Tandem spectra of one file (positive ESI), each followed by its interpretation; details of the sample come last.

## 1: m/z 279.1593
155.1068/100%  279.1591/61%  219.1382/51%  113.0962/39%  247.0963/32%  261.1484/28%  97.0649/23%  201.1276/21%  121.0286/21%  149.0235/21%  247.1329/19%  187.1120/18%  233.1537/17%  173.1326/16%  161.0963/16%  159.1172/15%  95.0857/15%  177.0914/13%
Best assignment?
Composition C16H23O4+; not identified further. It comes off at 8.0 min.
Peaks: 279.1591: precursor; 261.1484: C16H21O3+ loss of H2O; 247.1329: C15H19O3+ loss of CH4O; 233.1537: C15H21O2+ loss of CH2O2; 219.1382: C14H19O2+ loss of C2H4O2; 201.1276: C14H17O+ loss of C2H6O3; 187.1120: C13H15O+ loss of C3H8O3; 177.0914: C11H13O2+; 173.1326: C13H17+; 161.0963: C11H13O+; 159.1172: C12H15+; 155.1068: C9H15O2+; 149.0235: C8H5O3+; 121.0286: C7H5O2+; 113.0962: C7H13O+; 97.0649: C6H9O+; 95.0857: C7H11+

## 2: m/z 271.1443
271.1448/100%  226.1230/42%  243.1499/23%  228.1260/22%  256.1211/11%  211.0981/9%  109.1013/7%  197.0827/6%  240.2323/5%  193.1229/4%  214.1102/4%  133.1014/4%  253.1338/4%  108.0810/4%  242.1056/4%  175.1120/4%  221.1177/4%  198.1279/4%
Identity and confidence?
Ion C16H19N2O2+, likely [M+H]+ of C16H18N2O2; structure open. It comes off at 8.0 min.
Peaks: 271.1448: precursor; 256.1211: C15H16N2O2+•; 253.1338: C16H17N2O+ loss of H2O; 243.1499: C15H19N2O+ loss of CO; 228.1260: C14H16N2O+•; 226.1230: C15H16NO+ loss of CH3NO; 214.1102: C13H14N2O+•; 198.1279: C14H16N+ loss of C2H3NO2; 193.1229: C12H17O2+ loss of C4H2N2; 175.1120: C12H15O+ loss of C4H4N2O; 109.1013: C8H13+; 108.0810: C7H10N+

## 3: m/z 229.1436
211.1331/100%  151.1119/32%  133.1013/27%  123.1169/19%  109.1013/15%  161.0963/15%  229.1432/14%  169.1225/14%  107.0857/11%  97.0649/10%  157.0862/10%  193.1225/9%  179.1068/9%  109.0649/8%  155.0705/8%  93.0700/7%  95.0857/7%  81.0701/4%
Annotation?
Ion C12H21O4+, likely [M+H]+ of C12H20O4; structure open. It comes off at 7.9 min.
Peaks: 229.1432: precursor; 211.1331: C12H19O3+ loss of H2O; 193.1225: C12H17O2+ loss of 2 H2O; 179.1068: C11H15O2+ loss of CH6O2; 169.1225: C10H17O2+ loss of C2H4O2; 161.0963: C11H13O+ loss of CH8O3; 157.0862: C8H13O3+ loss of C4H8O; 155.0705: C8H11O3+ loss of C4H10O; 151.1119: C10H15O+ loss of C2H6O3; 123.1169: C9H15+; 109.1013: C8H13+; 109.0649: C7H9O+; 107.0857: C8H11+; 97.0649: C6H9O+; 95.0857: C7H11+; 93.0700: C7H9+; 81.0701: C6H9+

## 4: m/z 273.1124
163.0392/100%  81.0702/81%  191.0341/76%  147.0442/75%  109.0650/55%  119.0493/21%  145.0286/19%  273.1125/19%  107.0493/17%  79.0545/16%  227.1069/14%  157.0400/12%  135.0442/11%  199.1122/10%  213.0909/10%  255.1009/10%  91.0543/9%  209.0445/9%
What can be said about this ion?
Composition C16H17O4+; not identified further. It comes off at 7.9 min.
Peaks: 273.1125: precursor; 227.1069: C15H15O2+ loss of CH2O2; 213.0909: C14H13O2+ loss of C2H4O2; 199.1122: C14H15O+ loss of C2H2O3; 191.0341: C10H7O4+ loss of C6H10; 163.0392: C9H7O3+; 147.0442: C9H7O2+; 145.0286: C9H5O2+; 135.0442: C8H7O2+; 119.0493: C8H7O+; 109.0650: C7H9O+; 107.0493: C7H7O+; 91.0543: C7H7+; 81.0702: C6H9+; 79.0545: C6H7+

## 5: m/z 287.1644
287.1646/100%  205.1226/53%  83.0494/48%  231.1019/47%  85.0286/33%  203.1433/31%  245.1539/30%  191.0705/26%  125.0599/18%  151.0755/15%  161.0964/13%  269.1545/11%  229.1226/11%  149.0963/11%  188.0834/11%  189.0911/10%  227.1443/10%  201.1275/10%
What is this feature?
Composition C18H23O3+; not identified further. It comes off at 8.1 min.
Peaks: 287.1646: precursor; 269.1545: C18H21O2+ loss of H2O; 245.1539: C16H21O2+ loss of C2H2O; 231.1019: C14H15O3+ loss of C4H8; 229.1226: C15H17O2+ loss of C3H6O; 227.1443: C16H19O+ loss of C2H4O2; 205.1226: C13H17O2+ loss of C5H6O; 203.1433: C14H19O+ loss of C4H4O2; 201.1275: C14H17O+ loss of C4H6O2; 191.0705: C11H11O3+ loss of C7H12; 189.0911: C12H13O2+ loss of C6H10O; 188.0834: C12H12O2+•; 161.0964: C11H13O+; 151.0755: C9H11O2+; 149.0963: C10H13O+; 125.0599: C7H9O2+; 85.0286: C4H5O2+; 83.0494: C5H7O+

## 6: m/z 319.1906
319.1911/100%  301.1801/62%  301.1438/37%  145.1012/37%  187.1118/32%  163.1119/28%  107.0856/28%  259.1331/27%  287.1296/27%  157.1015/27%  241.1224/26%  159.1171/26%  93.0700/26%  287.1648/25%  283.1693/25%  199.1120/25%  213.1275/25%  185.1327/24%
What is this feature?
Composition C19H27O4+; not identified further. It comes off at 8.2 min.
Peaks: 319.1911: precursor; 301.1801: C19H25O3+ loss of H2O; 287.1648: C18H23O3+ loss of CH4O; 283.1693: C19H23O2+ loss of 2 H2O; 259.1331: C16H19O3+ loss of C3H8O; 241.1224: C16H17O2+ loss of C3H10O2; 213.1275: C15H17O+; 199.1120: C14H15O+; 187.1118: C13H15O+; 185.1327: C14H17+; 163.1119: C11H15O+; 159.1171: C12H15+; 157.1015: C12H13+; 107.0856: C8H11+; 93.0700: C7H9+

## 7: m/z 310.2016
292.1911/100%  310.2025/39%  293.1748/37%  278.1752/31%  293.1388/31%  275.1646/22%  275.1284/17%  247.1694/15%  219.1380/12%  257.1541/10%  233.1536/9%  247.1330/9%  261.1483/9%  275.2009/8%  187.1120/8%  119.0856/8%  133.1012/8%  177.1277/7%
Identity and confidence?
Composition C17H28NO4+; not identified further. It comes off at 8.1 min.
Peaks: 310.2025: precursor; 293.1748: C17H25O4+ loss of NH3; 292.1911: C17H26NO3+ loss of H2O; 278.1752: C16H24NO3+ loss of CH4O; 275.1646: C17H23O3+ loss of H2O + NH3; 261.1483: C16H21O3+ loss of CH7NO; 257.1541: C17H21O2+ loss of 2 H2O + NH3; 247.1694: C16H23O2+ loss of CH5NO2; 247.1330: C15H19O3+ loss of C2H9NO; 233.1536: C15H21O2+ loss of C2H7NO2; 219.1380: C14H19O2+ loss of C3H9NO2; 177.1277: C12H17O+; 119.0856: C9H11+

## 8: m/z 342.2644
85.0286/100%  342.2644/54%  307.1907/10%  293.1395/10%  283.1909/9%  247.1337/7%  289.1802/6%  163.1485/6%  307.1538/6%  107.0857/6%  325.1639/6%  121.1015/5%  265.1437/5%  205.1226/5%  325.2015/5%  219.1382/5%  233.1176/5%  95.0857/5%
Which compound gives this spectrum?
acylcarnitine; CAR 12:1; C19H35NO4; [M+H]+. It comes off at 8.2 min.
Peaks: 342.2644: precursor; 283.1909: C16H27O4+ loss of C3H9N; 163.1485: C12H19+; 107.0857: C8H11+; 95.0857: C7H11+; 85.0286: C4H5O2+

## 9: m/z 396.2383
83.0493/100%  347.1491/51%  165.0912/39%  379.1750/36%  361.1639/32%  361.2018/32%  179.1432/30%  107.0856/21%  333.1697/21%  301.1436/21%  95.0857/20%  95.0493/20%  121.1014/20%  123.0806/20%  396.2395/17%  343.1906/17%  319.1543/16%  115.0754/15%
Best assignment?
Ion C21H34NO6+, likely [M+NH4]+ of C21H30O6; structure open. It comes off at 8.0 min.
Peaks: 396.2395: precursor; 361.2018: C21H29O5+ loss of H2O + NH3; 343.1906: C21H27O4+ loss of 2 H2O + NH3; 333.1697: C19H25O5+ loss of C2H9NO; 319.1543: C18H23O5+ loss of C3H11NO; 301.1436: C18H21O4+ loss of C3H13NO2; 179.1432: C12H19O+; 165.0912: C10H13O2+; 123.0806: C8H11O+; 115.0754: C6H11O2+; 107.0856: C8H11+; 95.0857: C7H11+; 95.0493: C6H7O+; 83.0493: C5H7O+

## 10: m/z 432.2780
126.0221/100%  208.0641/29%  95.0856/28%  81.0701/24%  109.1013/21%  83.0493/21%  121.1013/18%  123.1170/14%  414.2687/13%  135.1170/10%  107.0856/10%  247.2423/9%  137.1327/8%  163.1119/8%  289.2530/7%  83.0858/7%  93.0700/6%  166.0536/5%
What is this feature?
Level 3: related to FA 20:3 amide of taurine, with +H2O (+18.0106 Da). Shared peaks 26, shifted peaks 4. That gives C22H42NO5S+. The scaffold is a hypothesis. It comes off at 8.1 min.
Peaks: 414.2687: C22H40NO4S+ loss of H2O; 289.2530: C20H33O+; 208.0641: C7H14NO4S+; 163.1119: C11H15O+; 137.1327: C10H17+; 135.1170: C10H15+; 126.0221: C2H8NO3S+; 123.1170: C9H15+; 109.1013: C8H13+; 107.0856: C8H11+; 95.0856: C7H11+; 93.0700: C7H9+; 81.0701: C6H9+

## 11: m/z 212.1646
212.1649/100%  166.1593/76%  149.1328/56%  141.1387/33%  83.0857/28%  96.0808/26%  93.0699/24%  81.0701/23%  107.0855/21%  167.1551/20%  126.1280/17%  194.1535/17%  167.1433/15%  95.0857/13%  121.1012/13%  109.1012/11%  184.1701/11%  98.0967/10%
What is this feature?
Composition C12H22NO2+; not identified further. It comes off at 8.2 min.
Peaks: 212.1649: precursor; 194.1535: C12H20NO+ loss of H2O; 184.1701: C11H22NO+ loss of CO; 167.1433: C11H19O+ loss of CH3NO; 166.1593: C11H20N+ loss of CH2O2; 149.1328: C11H17+ loss of CH5NO2; 126.1280: C8H16N+ loss of C4H6O2; 109.1012: C8H13+; 107.0855: C8H11+; 98.0967: C6H12N+; 96.0808: C6H10N+; 95.0857: C7H11+; 93.0699: C7H9+; 83.0857: C6H11+; 81.0701: C6H9+

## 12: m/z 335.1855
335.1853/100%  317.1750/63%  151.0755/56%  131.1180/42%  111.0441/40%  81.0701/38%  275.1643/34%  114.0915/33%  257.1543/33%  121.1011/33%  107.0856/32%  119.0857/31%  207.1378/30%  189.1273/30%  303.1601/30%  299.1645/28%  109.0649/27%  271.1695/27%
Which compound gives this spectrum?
Composition C19H27O5+; not identified further. It comes off at 8.1 min.
Peaks: 335.1853: precursor; 317.1750: C19H25O4+ loss of H2O; 303.1601: C18H23O4+ loss of CH4O; 299.1645: C19H23O3+ loss of 2 H2O; 275.1643: C17H23O3+ loss of C2H4O2; 271.1695: C18H23O2+ loss of CH2O2 + H2O; 257.1543: C17H21O2+ loss of C2H6O3; 207.1378: C13H19O2+; 189.1273: C13H17O+; 151.0755: C9H11O2+; 119.0857: C9H11+; 111.0441: C6H7O2+; 109.0649: C7H9O+; 107.0856: C8H11+; 81.0701: C6H9+

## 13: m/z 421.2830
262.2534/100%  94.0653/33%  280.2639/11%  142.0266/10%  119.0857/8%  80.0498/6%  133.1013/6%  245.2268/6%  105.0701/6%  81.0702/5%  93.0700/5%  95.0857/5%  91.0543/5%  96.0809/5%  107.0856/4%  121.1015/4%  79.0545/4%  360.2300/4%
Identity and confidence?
Ion C20H42N2O5P+, likely [M+H]+ of C20H41N2O5P; structure open. Likely class: Organic phosphoric acids and derivatives. It comes off at 8.2 min.
Peaks: 360.2300: C18H35NO4P+ loss of C2H7NO; 280.2639: C18H34NO+; 262.2534: C18H32N+; 245.2268: C18H29+; 142.0266: C2H9NO4P+; 119.0857: C9H11+; 107.0856: C8H11+; 105.0701: C8H9+; 96.0809: C6H10N+; 95.0857: C7H11+; 94.0653: C6H8N+; 93.0700: C7H9+; 91.0543: C7H7+; 81.0702: C6H9+; 80.0498: C5H6N+; 79.0545: C6H7+
Chance of each structure for C20H41N2O5P [M+H]+: CCCCCCCCCC=CCCC=CC(O)C(N)COP(=O)(O)OCCN (in silico): 0.16; not listed: 0.84

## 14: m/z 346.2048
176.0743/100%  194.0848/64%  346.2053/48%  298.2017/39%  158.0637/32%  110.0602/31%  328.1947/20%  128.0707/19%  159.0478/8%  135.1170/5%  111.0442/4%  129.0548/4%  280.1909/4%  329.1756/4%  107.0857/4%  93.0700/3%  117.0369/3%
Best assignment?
Ion formula probably C17H32NO4S+. It comes off at 8.0 min.
Peaks: 346.2053: precursor; 328.1947: C17H30NO3S+ loss of H2O; 298.2017: C16H28NO4+ loss of CH4S; 194.0848: C7H16NO3S+; 176.0743: C7H14NO2S+; 159.0478: C7H11O2S+; 158.0637: C7H12NOS+; 135.1170: C10H15+; 129.0548: C6H9O3+; 128.0707: C6H10NO2+; 111.0442: C6H7O2+; 110.0602: C6H8NO+

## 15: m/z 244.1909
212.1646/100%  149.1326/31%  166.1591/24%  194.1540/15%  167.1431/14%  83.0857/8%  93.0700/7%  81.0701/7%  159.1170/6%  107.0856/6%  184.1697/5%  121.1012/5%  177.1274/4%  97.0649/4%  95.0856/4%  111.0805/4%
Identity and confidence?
Ion C13H26NO3+, likely [M+H]+ of C13H25NO3; structure open. Likely class: Fatty Acyls. It comes off at 8.1 min.
Peaks: 212.1646: C12H22NO2+ loss of CH4O; 194.1540: C12H20NO+ loss of CH6O2; 184.1697: C11H22NO+ loss of C2H4O2; 177.1274: C12H17O+ loss of CH9NO2; 167.1431: C11H19O+ loss of C2H7NO2; 166.1591: C11H20N+ loss of C2H6O3; 159.1170: C12H15+ loss of CH11NO3; 149.1326: C11H17+ loss of C2H9NO3; 107.0856: C8H11+; 93.0700: C7H9+; 83.0857: C6H11+; 81.0701: C6H9+

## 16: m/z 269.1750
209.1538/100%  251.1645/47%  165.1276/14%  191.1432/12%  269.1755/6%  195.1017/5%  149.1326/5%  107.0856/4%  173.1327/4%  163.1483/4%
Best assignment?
Ion C15H25O4+, likely [M+H]+ of C15H24O4; structure open. It comes off at 8.1 min.
Peaks: 269.1755: precursor; 251.1645: C15H23O3+ loss of H2O; 209.1538: C13H21O2+ loss of C2H4O2; 195.1017: C11H15O3+ loss of C4H10O; 191.1432: C13H19O+ loss of C2H6O3; 173.1327: C13H17+ loss of C2H8O4; 165.1276: C11H17O+; 149.1326: C11H17+; 107.0856: C8H11+

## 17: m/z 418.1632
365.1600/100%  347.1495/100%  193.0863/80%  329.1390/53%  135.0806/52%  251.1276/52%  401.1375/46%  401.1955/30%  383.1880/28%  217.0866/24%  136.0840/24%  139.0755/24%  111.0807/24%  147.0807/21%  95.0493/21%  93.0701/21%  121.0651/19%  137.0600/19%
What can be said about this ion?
Composition C19H29ClNO7+; not identified further. It comes off at 8.0 min.
Peaks: 401.1375: C19H26ClO7+ loss of NH3; 347.1495: C16H26ClNO5+•; 329.1390: C16H24ClNO4+•; 251.1276: C14H19O4+; 217.0866: C13H13O3+; 193.0863: C11H13O3+; 147.0807: C10H11O+; 139.0755: C8H11O2+; 137.0600: C8H9O2+; 135.0806: C9H11O+; 121.0651: C8H9O+; 111.0807: C7H11O+; 95.0493: C6H7O+; 93.0701: C7H9+

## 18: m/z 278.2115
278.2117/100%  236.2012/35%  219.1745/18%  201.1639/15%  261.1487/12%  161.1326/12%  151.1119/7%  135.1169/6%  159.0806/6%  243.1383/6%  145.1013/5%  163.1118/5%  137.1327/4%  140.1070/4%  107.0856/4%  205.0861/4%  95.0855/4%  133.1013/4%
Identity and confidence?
Ion C17H28NO2+, likely [M+H]+ of C17H27NO2; structure open. It comes off at 7.9 min.
Peaks: 278.2117: precursor; 236.2012: C15H26NO+ loss of C2H2O; 219.1745: C15H23O+ loss of C2H5NO; 201.1639: C15H21+ loss of C2H7NO2; 163.1118: C11H15O+; 161.1326: C12H17+; 151.1119: C10H15O+; 140.1070: C8H14NO+; 137.1327: C10H17+; 135.1169: C10H15+; 107.0856: C8H11+; 95.0855: C7H11+

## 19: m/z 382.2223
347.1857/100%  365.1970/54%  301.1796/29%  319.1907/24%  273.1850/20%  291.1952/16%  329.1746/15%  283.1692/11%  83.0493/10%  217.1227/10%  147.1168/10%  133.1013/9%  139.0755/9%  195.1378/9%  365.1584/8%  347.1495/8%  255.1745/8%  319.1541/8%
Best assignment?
Ion C20H32NO6+, likely [M+NH4]+ of C20H28O6; structure open. It comes off at 7.9 min.
Peaks: 365.1970: C20H29O6+ loss of NH3; 347.1857: C20H27O5+ loss of H2O + NH3; 329.1746: C20H25O4+ loss of 2 H2O + NH3; 319.1907: C19H27O4+ loss of CH5NO2; 319.1541: C18H23O5+ loss of C2H9NO; 301.1796: C19H25O3+ loss of CH7NO3; 291.1952: C18H27O3+ loss of C2H5NO3; 283.1692: C19H23O2+ loss of CH9NO4; 273.1850: C18H25O2+; 255.1745: C18H23O+; 217.1227: C14H17O2+; 195.1378: C12H19O2+; 147.1168: C11H15+; 139.0755: C8H11O2+; 83.0493: C5H7O+

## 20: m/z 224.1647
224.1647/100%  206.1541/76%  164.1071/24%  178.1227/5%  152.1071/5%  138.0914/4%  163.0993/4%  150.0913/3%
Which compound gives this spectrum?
Ion C13H22NO2+, likely [M+H]+ of C13H21NO2; structure open. It comes off at 8.1 min.
Peaks: 224.1647: precursor; 206.1541: C13H20NO+ loss of H2O; 178.1227: C11H16NO+ loss of C2H6O; 164.1071: C10H14NO+ loss of C3H8O; 152.1071: C9H14NO+ loss of C4H8O; 138.0914: C8H12NO+ loss of C5H10O

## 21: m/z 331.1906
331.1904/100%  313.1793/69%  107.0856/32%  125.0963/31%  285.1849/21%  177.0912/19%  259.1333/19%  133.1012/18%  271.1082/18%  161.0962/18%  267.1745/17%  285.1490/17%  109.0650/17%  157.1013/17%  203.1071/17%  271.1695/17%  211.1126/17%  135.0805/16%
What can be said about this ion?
Composition C20H27O4+; not identified further. It comes off at 8.0 min.
Peaks: 331.1904: precursor; 313.1793: C20H25O3+ loss of H2O; 285.1849: C19H25O2+ loss of CH2O2; 285.1490: C18H21O3+ loss of C2H6O; 271.1695: C18H23O2+ loss of C2H4O2; 267.1745: C19H23O+ loss of CH2O2 + H2O; 259.1333: C16H19O3+ loss of C4H8O; 211.1126: C15H15O+; 203.1071: C13H15O2+; 177.0912: C11H13O2+; 161.0962: C11H13O+; 157.1013: C12H13+; 135.0805: C9H11O+; 125.0963: C8H13O+; 109.0650: C7H9O+; 107.0856: C8H11+

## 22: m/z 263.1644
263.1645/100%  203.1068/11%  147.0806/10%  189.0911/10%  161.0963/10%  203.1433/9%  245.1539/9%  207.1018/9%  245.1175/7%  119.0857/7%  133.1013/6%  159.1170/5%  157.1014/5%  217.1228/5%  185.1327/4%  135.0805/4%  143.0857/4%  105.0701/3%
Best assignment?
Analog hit: Terrecyclic Acid | C=C1C(=O)CC2C3CCC(C(=O)O)C12CC3(C)C | [M+H]+ | delta +14.0157 | +CH2. 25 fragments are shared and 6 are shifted. So [M+H]+ of C16H22O3. The link is tentative. It comes off at 8.0 min.
Peaks: 263.1645: precursor; 245.1539: C16H21O2+ loss of H2O; 207.1018: C12H15O3+ loss of C4H8; 203.1433: C14H19O+ loss of C2H4O2; 189.0911: C12H13O2+ loss of C4H10O; 185.1327: C14H17+ loss of C2H6O3; 161.0963: C11H13O+; 159.1170: C12H15+; 157.1014: C12H13+; 147.0806: C10H11O+; 143.0857: C11H11+; 119.0857: C9H11+; 105.0701: C8H9+

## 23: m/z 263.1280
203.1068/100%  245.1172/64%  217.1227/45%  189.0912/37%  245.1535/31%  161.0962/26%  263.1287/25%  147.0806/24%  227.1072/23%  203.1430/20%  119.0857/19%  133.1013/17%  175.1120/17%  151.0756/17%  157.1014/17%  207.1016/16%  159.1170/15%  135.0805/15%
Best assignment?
Composition C15H19O4+; not identified further. It comes off at 8.0 min.
Peaks: 263.1287: precursor; 245.1172: C15H17O3+ loss of H2O; 227.1072: C15H15O2+ loss of 2 H2O; 217.1227: C14H17O2+ loss of CH2O2; 207.1016: C12H15O3+ loss of C3H4O; 203.1068: C13H15O2+ loss of C2H4O2; 189.0912: C12H13O2+ loss of C3H6O2; 175.1120: C12H15O+ loss of C3H4O3; 161.0962: C11H13O+; 159.1170: C12H15+; 157.1014: C12H13+; 151.0756: C9H11O2+; 147.0806: C10H11O+; 135.0805: C9H11O+; 119.0857: C9H11+

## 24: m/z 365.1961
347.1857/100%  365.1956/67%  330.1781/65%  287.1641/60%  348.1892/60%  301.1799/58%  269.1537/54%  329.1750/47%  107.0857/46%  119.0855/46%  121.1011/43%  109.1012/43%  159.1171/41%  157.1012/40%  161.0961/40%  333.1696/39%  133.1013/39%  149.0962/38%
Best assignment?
Composition C20H29O6+; not identified further. May be an in-source fragment of scan 19. It comes off at 7.9 min.
Peaks: 365.1956: precursor; 347.1857: C20H27O5+ loss of H2O; 333.1696: C19H25O5+ loss of CH4O; 329.1750: C20H25O4+ loss of 2 H2O; 301.1799: C19H25O3+ loss of CH2O2 + H2O; 287.1641: C18H23O3+ loss of C2H6O3; 269.1537: C18H21O2+ loss of C2H8O4; 161.0961: C11H13O+; 159.1171: C12H15+; 157.1012: C12H13+; 149.0962: C10H13O+; 119.0855: C9H11+; 109.1012: C8H13+; 107.0857: C8H11+

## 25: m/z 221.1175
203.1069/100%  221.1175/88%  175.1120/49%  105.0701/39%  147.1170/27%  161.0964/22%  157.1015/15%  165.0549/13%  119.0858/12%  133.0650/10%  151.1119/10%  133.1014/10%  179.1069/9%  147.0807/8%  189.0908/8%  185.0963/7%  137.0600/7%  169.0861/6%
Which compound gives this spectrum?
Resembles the [M+H]+ spectrum of Terrecyclic Acid (C=C1C(=O)CC2C3CCC(C(=O)O)C12CC3(C)C, m/z 249.1485); the precursor differs by -C2H4. 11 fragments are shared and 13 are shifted. Ion C13H17O3+, neutral C13H16O3. The link is tentative. It comes off at 8.2 min.
Peaks: 221.1175: precursor; 203.1069: C13H15O2+ loss of H2O; 185.0963: C13H13O+ loss of 2 H2O; 179.1069: C11H15O2+ loss of C2H2O; 175.1120: C12H15O+ loss of CH2O2; 165.0549: C9H9O3+ loss of C4H8; 161.0964: C11H13O+ loss of C2H4O2; 157.1015: C12H13+ loss of CH2O2 + H2O; 147.1170: C11H15+ loss of C2H2O3; 147.0807: C10H11O+ loss of C3H6O2; 137.0600: C8H9O2+ loss of C5H8O; 133.0650: C9H9O+ loss of C4H8O2; 119.0858: C9H11+; 105.0701: C8H9+

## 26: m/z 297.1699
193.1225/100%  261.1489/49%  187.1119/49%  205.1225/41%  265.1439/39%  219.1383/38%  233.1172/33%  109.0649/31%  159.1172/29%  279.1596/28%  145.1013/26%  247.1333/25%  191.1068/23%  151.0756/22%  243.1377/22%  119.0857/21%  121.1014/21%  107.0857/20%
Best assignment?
Ion C16H25O5+, likely [M+H]+ of C16H24O5; structure open. It comes off at 8.1 min.
Peaks: 279.1596: C16H23O4+ loss of H2O; 265.1439: C15H21O4+ loss of CH4O; 261.1489: C16H21O3+ loss of 2 H2O; 247.1333: C15H19O3+ loss of CH6O2; 243.1377: C16H19O2+ loss of 3 H2O; 233.1172: C14H17O3+ loss of C2H8O2; 219.1383: C14H19O2+ loss of C2H6O3; 205.1225: C13H17O2+ loss of C3H8O3; 193.1225: C12H17O2+; 191.1068: C12H15O2+; 187.1119: C13H15O+; 159.1172: C12H15+; 151.0756: C9H11O2+; 119.0857: C9H11+; 109.0649: C7H9O+; 107.0857: C8H11+

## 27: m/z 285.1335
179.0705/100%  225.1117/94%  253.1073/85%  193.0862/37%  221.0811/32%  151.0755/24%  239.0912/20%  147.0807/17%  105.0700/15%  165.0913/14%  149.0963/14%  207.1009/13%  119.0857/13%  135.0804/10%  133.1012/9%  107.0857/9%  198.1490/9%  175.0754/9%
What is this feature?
Ion C14H21O6+, likely [M+H]+ of C14H20O6; structure open. It comes off at 8.0 min.
Peaks: 253.1073: C13H17O5+ loss of CH4O; 239.0912: C12H15O5+ loss of C2H6O; 225.1117: C12H17O4+ loss of C2H4O2; 221.0811: C12H13O4+ loss of C2H8O2; 207.1009: C12H15O3+ loss of C2H6O3; 193.0862: C11H13O3+ loss of C3H8O3; 179.0705: C10H11O3+; 175.0754: C11H11O2+; 165.0913: C10H13O2+; 151.0755: C9H11O2+; 149.0963: C10H13O+; 147.0807: C10H11O+; 135.0804: C9H11O+; 119.0857: C9H11+; 107.0857: C8H11+; 105.0700: C8H9+

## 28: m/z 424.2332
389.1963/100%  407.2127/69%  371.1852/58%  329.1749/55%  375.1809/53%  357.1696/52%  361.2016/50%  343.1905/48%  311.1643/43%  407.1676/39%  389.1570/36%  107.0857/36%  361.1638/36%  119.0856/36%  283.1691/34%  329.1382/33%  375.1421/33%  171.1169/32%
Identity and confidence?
Ion C22H34NO7+, likely [M+NH4]+ of C22H30O7; structure open. It comes off at 8.0 min.
Peaks: 389.1963: C22H29O6+ loss of H2O + NH3; 375.1809: C21H27O6+ loss of CH7NO; 371.1852: C22H27O5+ loss of 2 H2O + NH3; 361.2016: C21H29O5+ loss of CH5NO2; 357.1696: C21H25O5+ loss of CH9NO2; 343.1905: C21H27O4+ loss of CH7NO3; 329.1749: C20H25O4+ loss of C2H9NO3; 329.1382: C19H21O5+ loss of C3H13NO2; 311.1643: C20H23O3+; 283.1691: C19H23O2+; 171.1169: C13H15+; 119.0856: C9H11+; 107.0857: C8H11+

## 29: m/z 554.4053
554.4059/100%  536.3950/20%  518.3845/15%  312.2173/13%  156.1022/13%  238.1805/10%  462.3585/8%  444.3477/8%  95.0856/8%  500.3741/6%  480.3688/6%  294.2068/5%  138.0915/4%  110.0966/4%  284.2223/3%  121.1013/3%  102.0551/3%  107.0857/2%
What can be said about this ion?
Composition C31H56NO7+; not identified further. It comes off at 7.9 min.
Peaks: 554.4059: precursor; 536.3950: C31H54NO6+ loss of H2O; 518.3845: C31H52NO5+ loss of 2 H2O; 500.3741: C31H50NO4+ loss of 3 H2O; 480.3688: C28H50NO5+ loss of C3H6O2; 462.3585: C28H48NO4+ loss of C3H8O3; 444.3477: C28H46NO3+; 312.2173: C17H30NO4+; 294.2068: C17H28NO3+; 284.2223: C16H30NO3+; 238.1805: C14H24NO2+; 156.1022: C8H14NO2+; 138.0915: C8H12NO+; 110.0966: C7H12N+; 107.0857: C8H11+; 102.0551: C4H8NO2+; 95.0856: C7H11+

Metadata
Source given for the study: Ocean Environmental Samples
Mass spectrometer: Q Exactive
This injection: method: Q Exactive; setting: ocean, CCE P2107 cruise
Data set: 220420 CCEP2107JA EnvMetabOrbi
Tags: Ocean
Accession: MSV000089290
